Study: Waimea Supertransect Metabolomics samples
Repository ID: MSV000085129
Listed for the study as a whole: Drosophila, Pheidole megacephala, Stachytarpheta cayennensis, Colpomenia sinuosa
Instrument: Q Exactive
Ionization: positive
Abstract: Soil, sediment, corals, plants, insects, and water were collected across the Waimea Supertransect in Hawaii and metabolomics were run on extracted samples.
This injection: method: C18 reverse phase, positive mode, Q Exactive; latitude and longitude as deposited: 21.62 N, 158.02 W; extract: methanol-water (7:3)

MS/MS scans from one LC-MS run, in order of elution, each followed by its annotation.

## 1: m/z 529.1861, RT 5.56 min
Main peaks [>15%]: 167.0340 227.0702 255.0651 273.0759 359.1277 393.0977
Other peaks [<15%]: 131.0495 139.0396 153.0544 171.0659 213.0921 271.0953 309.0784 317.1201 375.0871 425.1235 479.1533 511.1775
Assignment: C31H29O8+; most likely C31H28O8 as [M+H]+. No structure assigned.

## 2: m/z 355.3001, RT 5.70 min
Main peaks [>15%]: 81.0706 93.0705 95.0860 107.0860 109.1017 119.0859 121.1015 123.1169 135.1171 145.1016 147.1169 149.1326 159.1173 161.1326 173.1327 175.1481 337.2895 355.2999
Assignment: Composition C25H39O+; not identified further.

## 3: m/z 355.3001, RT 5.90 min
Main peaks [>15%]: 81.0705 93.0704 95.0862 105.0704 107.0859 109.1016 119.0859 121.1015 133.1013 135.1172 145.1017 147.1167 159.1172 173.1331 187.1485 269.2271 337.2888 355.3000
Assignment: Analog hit: Lithocholic acid | CC(CCC(=O)O)C1CCC2C3CCC4CC(O)CCC4(C)C3CCC12C | [M+H-2H2O]+ | delta +14.0157 | +CH2. That gives C25H39O+. Probably one more CH2 (methylated form or homolog); the site is not known. The scaffold is a hypothesis.

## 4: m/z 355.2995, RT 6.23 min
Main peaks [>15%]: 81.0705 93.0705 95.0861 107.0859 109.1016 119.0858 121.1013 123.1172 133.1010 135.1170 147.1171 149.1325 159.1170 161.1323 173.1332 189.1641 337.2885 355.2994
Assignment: Composition C25H39O+; not identified further.

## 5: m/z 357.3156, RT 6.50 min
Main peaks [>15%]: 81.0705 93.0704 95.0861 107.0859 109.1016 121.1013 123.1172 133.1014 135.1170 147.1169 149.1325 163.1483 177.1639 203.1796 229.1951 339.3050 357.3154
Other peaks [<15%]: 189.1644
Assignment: Composition C25H41O+; not identified further.

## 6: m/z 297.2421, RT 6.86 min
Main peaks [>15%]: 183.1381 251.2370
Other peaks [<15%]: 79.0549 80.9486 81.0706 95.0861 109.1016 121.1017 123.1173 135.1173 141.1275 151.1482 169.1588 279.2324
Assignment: Composition C18H33O3+; not identified further.

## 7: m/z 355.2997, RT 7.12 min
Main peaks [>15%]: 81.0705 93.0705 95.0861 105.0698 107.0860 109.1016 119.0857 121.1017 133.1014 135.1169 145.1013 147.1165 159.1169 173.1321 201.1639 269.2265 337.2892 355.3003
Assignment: Composition C25H39O+; not identified further.

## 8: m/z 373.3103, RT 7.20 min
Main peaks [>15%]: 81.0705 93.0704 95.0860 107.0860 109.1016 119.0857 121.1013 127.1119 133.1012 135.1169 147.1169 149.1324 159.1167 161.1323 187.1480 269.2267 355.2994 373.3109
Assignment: Composition C25H41O2+; not identified further.

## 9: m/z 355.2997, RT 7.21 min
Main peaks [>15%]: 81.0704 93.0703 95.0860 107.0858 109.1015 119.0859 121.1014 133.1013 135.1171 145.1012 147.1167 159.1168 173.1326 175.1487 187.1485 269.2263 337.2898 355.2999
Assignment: Composition C25H39O+; not identified further.

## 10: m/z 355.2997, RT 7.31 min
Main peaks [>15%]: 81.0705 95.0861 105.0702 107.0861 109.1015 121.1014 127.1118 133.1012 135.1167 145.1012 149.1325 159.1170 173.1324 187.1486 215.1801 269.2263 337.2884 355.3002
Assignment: Composition C25H39O+; not identified further.

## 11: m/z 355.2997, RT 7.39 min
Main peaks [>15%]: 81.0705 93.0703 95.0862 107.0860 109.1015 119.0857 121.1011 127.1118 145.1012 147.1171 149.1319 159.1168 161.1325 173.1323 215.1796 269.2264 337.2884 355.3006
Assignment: Composition C25H39O+; not identified further.

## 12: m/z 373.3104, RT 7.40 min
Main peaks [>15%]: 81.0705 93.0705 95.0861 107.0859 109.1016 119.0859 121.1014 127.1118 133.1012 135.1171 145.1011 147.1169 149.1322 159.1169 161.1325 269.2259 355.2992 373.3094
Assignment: Composition C25H41O2+; not identified further.

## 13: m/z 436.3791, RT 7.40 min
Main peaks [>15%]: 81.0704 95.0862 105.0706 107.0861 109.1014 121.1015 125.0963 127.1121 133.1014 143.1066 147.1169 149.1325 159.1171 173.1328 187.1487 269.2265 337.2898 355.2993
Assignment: Ion formula probably C27H50NO3+.

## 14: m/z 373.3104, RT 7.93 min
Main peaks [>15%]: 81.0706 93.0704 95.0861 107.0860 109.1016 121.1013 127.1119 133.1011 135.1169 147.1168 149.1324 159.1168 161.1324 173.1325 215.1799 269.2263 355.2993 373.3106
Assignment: Composition C25H41O2+; not identified further.

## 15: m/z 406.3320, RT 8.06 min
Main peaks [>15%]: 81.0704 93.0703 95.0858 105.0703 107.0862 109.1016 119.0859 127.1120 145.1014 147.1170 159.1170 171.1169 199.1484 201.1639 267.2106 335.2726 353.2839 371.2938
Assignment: C25H44NO3+; most likely C25H40O3 as [M+NH4]+. No structure assigned.

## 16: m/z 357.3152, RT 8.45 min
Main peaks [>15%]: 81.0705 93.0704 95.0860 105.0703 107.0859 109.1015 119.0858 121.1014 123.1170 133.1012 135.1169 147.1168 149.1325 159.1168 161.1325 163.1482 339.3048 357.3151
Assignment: Composition C25H41O+; not identified further.

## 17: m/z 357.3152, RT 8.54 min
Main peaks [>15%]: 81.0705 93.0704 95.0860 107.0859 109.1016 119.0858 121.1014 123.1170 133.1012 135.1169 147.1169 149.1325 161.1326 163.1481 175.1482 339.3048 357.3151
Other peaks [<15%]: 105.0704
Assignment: Composition C25H41O+; not identified further.

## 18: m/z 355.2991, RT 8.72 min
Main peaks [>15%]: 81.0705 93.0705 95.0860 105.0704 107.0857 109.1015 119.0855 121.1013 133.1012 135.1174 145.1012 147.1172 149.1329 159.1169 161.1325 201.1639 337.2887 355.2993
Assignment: Composition C25H39O+; not identified further.

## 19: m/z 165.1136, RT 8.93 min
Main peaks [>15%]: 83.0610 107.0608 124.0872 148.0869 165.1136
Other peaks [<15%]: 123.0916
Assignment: Composition C8H13N4+; not identified further.

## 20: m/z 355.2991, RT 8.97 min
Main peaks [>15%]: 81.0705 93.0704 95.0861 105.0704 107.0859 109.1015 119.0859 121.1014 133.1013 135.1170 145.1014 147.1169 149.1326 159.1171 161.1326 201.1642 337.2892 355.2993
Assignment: Composition C25H39O+; not identified further.
